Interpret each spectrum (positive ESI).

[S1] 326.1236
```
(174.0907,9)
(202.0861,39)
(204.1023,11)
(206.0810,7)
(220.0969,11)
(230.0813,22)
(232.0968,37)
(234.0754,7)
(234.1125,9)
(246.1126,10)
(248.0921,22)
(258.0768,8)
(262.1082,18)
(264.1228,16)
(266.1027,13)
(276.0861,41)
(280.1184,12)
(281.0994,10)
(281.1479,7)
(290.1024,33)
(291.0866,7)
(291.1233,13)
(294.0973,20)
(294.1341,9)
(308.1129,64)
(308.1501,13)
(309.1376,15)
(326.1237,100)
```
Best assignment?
Fragments: 308.1129 C15H18NO6+, 276.0861 C14H14NO5+, 202.0861 C12H12NO2+. Ion C15H20NO7+, likely [M+H]+ of C15H19NO7; structure open. Confidence 0.85. It comes off at 3.8 min.

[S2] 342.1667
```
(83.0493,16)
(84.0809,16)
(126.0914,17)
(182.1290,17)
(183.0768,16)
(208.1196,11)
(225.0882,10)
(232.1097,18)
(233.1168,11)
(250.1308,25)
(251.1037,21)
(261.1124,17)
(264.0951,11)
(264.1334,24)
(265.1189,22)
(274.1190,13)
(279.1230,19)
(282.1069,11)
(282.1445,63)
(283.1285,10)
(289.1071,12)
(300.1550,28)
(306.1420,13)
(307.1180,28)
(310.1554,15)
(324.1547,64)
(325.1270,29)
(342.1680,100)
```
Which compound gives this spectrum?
Fragment formulas: 324.1547 C15H22N3O5+, 300.1550 C13H22N3O5+, 282.1445 C13H20N3O4+, 264.1334 C13H18N3O3+. Ion C15H24N3O6+, likely [M+H]+ of C15H23N3O6; structure open. Confidence 0.94. It comes off at 4.0 min.

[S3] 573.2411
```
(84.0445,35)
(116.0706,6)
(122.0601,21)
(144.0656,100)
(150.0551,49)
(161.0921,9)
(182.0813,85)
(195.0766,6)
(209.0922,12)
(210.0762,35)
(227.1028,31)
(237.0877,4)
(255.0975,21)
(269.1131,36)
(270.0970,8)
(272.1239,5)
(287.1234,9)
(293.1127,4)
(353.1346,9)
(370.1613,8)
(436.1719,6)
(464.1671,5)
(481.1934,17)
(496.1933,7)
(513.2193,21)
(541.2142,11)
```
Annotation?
The ion is C24H37N4O12+. Confidence 0.91. It comes off at 4.1 min.

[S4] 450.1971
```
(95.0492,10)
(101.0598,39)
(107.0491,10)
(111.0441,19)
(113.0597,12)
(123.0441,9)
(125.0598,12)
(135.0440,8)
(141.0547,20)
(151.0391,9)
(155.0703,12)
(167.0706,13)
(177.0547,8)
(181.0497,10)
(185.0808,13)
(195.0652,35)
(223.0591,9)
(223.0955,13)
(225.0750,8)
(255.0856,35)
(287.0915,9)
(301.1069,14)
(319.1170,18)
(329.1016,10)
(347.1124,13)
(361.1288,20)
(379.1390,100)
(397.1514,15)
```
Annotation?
Fragment formulas: 379.1390 C19H23O8+, 255.0856 C12H15O6+, 195.0652 C10H11O4+, 101.0598 C5H9O2+. Formula C19H28O11 ([M+NH4]+), rings plus double bonds: 6. No structure assigned. It comes off at 4.1 min.

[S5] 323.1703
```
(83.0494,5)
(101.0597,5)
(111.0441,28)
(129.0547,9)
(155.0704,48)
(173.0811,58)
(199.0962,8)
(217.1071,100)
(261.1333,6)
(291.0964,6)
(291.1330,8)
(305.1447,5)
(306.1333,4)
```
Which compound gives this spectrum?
Assigned ions: 217.1071 C10H17O5+, 173.0811 C8H13O4+. The ion is C14H27O8+. Confidence 1.00. It comes off at 4.2 min.

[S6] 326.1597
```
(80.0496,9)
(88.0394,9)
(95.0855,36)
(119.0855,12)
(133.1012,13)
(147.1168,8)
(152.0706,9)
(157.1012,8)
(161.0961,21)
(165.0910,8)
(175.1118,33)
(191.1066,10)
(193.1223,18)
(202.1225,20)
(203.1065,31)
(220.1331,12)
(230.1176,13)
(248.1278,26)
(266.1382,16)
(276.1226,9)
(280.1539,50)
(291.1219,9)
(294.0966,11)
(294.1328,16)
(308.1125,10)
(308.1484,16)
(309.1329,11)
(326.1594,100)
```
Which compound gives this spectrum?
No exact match. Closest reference: 3-Pyrrolidineacetic acid, 2-carboxy-4-[(1Z,3E,5R)-5-carboxy-1-methyl-1,3-hexadien-1-yl]-, (2S,3S,4S)-, CC(=CC=CC(C)C(=O)O)C1CNC(C(=O)O)C1CC(=O)O ([M+H]+ 312.1442), shifted by +14.0157 (+CH2). (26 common, 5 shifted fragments) So [M+H]+ of C16H23NO6. Treat the relationship as a lead only. It comes off at 4.4 min.

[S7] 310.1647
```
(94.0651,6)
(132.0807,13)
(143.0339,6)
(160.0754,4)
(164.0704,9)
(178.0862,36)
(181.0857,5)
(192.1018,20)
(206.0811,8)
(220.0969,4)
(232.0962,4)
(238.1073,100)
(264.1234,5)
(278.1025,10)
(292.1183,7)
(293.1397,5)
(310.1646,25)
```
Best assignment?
Assigned ions: 238.1073 C12H16NO4+, 178.0862 C10H12NO2+. Tentative composition C16H24NO5+. Confidence 0.67. It comes off at 4.5 min.

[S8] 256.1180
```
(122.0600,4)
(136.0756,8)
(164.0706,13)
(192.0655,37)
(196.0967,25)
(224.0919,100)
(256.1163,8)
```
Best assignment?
Ion C12H18NO5+, likely [M+H]+ of C12H17NO5; structure open. Confidence 0.94. It comes off at 4.7 min.
Ranked candidates for C12H17NO5 [M+H]+: COC(=O)CCC1(C)C=C(CC(=O)OC)NC1=O (0.08) | COC(=O)C=C1CNC(=O)C1(C)CCC(=O)OC (0.06) | COC(=O)CCC1C(=O)NC2(C)OC(=O)CC12C (0.04) | none of these (0.82)

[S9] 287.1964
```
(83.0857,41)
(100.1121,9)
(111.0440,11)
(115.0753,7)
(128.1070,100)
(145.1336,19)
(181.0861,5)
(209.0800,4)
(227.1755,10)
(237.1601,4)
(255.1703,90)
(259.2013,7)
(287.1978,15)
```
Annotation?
Fragments: 255.1703 C13H23N2O3+, 128.1070 C7H14NO+, 83.0857 C6H11+. The ion is C14H27N2O4+. Confidence 1.00. It comes off at 4.8 min.

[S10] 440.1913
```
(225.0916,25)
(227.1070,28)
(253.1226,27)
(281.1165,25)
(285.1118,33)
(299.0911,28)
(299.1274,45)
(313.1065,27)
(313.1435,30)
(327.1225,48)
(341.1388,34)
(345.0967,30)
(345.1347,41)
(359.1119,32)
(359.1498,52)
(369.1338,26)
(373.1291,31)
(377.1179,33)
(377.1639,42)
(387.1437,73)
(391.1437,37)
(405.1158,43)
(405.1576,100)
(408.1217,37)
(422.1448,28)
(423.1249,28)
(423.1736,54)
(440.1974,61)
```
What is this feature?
No annotation. It comes off at 4.8 min.

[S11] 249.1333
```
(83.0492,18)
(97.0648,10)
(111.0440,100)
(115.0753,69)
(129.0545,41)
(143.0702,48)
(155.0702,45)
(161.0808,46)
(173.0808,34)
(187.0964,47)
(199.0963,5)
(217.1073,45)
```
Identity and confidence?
The ion is C11H21O6+. Confidence 1.00. It comes off at 4.8 min.

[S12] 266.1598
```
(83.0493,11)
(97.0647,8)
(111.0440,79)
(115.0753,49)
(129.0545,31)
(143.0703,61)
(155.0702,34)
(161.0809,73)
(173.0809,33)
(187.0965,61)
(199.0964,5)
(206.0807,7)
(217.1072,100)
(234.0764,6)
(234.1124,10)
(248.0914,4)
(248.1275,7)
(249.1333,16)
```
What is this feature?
Ion C11H24NO6+, likely [M+NH4]+ of C11H20O6; structure open. Confidence 0.99. It comes off at 4.8 min.
Ranked candidates for C11H20O6 [M+NH4]+: 6-O-[2-(2-hydroxyethoxy)ethyl] 1-O-methyl hexanedioate, COC(=O)CCCCC(=O)OCCOCCO (in silico) (0.15) | O=C(O)CCCCCC(=O)OCCOCCO (in silico) (0.03) | none of these (0.82)

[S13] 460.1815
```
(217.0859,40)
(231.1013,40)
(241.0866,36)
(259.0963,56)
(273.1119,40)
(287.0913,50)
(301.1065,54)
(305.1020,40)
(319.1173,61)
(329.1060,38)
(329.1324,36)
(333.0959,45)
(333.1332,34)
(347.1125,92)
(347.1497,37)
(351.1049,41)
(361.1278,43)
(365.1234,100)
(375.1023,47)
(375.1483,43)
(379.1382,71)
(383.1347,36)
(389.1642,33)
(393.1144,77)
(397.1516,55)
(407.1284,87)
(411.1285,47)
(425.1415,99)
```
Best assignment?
Assigned ions: 379.1382 C19H23O8+, 365.1234 C18H21O8+, 347.1125 C18H19O7+. The ion is C20H30NO11+. Confidence 0.99. It comes off at 4.8 min.

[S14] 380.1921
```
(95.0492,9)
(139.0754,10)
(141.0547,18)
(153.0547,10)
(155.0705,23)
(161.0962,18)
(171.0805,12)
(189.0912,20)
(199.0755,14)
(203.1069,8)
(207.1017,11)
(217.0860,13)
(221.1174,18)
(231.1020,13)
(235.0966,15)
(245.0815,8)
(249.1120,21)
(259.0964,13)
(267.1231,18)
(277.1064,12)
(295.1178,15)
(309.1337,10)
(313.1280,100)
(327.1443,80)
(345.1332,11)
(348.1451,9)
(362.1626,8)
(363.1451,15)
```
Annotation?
Ion C16H30NO9+, likely [M+NH4]+ of C16H26O9; structure open. Confidence 0.97. It comes off at 5.1 min.

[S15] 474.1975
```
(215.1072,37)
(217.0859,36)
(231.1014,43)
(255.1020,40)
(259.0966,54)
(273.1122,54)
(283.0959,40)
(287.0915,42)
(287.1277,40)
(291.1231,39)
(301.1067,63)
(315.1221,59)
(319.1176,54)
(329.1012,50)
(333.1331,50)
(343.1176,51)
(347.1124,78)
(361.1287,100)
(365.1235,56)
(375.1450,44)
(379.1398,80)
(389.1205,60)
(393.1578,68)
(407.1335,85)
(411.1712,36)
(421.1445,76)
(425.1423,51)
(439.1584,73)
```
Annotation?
Ion C21H32NO11+, likely [M+NH4]+ of C21H28O11; structure open. Confidence 0.91. It comes off at 5.4 min.

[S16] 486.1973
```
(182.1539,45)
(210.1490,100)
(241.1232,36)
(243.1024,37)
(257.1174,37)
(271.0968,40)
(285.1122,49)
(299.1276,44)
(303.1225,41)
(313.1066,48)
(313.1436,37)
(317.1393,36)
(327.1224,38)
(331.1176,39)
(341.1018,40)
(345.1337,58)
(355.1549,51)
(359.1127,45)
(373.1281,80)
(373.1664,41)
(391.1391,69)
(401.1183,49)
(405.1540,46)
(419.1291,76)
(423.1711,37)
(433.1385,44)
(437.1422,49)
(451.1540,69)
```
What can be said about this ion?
The ion is C22H32NO11+. Confidence 1.00. It comes off at 5.7 min.

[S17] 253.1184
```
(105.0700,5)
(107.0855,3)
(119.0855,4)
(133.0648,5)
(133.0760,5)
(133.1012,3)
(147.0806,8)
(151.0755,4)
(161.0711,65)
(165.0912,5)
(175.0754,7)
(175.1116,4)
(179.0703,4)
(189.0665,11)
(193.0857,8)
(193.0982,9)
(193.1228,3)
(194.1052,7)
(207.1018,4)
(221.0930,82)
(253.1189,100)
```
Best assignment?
Ion C12H17N2O4+, likely [M+H]+ of C12H16N2O4; structure open. Confidence 0.97. It comes off at 5.7 min.
Ranked candidates for C12H16N2O4 [M+H]+: methyl 3-[5-(3-methoxy-3-oxopropyl)pyrazin-2-yl]propanoate, COC(=O)CCc1cnc(CCC(=O)OC)cn1 (0.11) | none of these (0.89)

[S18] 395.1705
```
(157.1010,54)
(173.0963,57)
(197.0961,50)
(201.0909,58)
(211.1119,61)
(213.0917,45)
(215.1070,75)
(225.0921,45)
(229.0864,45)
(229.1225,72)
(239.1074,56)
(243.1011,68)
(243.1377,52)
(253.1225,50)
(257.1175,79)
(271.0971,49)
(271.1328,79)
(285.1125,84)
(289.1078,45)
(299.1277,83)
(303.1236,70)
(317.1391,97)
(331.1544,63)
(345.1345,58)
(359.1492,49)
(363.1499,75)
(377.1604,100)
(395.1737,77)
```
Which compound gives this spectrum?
Not annotated. It comes off at 5.8 min.

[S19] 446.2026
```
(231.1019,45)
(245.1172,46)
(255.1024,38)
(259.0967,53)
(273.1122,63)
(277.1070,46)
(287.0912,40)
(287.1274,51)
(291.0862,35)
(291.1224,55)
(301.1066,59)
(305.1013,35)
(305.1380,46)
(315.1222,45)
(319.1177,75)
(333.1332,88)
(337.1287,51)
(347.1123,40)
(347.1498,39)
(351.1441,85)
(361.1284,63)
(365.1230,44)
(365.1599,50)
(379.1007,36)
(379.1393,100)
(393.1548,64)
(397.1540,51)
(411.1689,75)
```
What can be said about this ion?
Ion C20H32NO10+, likely [M+NH4]+ of C20H28O10; structure open. Confidence 0.98. It comes off at 5.9 min.

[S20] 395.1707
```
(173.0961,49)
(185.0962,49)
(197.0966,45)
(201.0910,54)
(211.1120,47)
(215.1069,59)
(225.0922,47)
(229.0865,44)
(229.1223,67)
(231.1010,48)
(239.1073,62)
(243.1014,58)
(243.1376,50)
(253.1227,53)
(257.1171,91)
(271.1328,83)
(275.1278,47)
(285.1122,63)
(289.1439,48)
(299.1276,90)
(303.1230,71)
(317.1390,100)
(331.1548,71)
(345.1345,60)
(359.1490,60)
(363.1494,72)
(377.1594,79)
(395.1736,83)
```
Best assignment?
Not annotated. It comes off at 6.0 min.

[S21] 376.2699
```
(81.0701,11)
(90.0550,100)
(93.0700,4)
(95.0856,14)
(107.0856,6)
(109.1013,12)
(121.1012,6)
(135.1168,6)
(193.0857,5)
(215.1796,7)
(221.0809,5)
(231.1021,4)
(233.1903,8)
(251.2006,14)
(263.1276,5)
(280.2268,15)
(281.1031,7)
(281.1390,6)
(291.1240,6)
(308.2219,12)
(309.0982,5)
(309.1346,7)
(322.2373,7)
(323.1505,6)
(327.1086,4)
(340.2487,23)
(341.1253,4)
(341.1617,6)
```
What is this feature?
Main product ions: 340.2487 C19H34NO4+, 280.2268 C17H30NO2+, 251.2006 C16H27O2+, 109.1013 C8H13+, 95.0856 C7H11+, 90.0550 C3H8NO2+. Ion C19H38NO6+, likely [M+H]+ of C19H37NO6; structure open. Confidence 0.95. It comes off at 6.0 min.

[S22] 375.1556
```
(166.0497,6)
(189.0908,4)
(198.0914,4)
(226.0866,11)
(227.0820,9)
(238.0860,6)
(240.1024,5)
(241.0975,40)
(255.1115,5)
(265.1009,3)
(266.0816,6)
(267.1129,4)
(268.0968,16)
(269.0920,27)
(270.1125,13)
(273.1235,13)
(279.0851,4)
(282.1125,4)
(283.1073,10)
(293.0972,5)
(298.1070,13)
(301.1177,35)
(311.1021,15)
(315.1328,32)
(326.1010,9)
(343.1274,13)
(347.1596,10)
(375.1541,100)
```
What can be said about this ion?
Peaks explained: 315.1328 C17H19N2O4+, 301.1177 C16H17N2O4+, 269.0920 C15H13N2O3+, 241.0975 C14H13N2O2+. Ion C19H23N2O6+, likely [M+H]+ of C19H22N2O6; structure open. Confidence 0.92. It comes off at 6.2 min.

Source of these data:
Source given for the study: environmental samples
Instrument: Q Exactive
Sample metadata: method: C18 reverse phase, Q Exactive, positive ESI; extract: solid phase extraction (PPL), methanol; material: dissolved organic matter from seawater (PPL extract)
Project: Lab ETNP 2017 and 2018
Tags: DOM, marine metabolomes
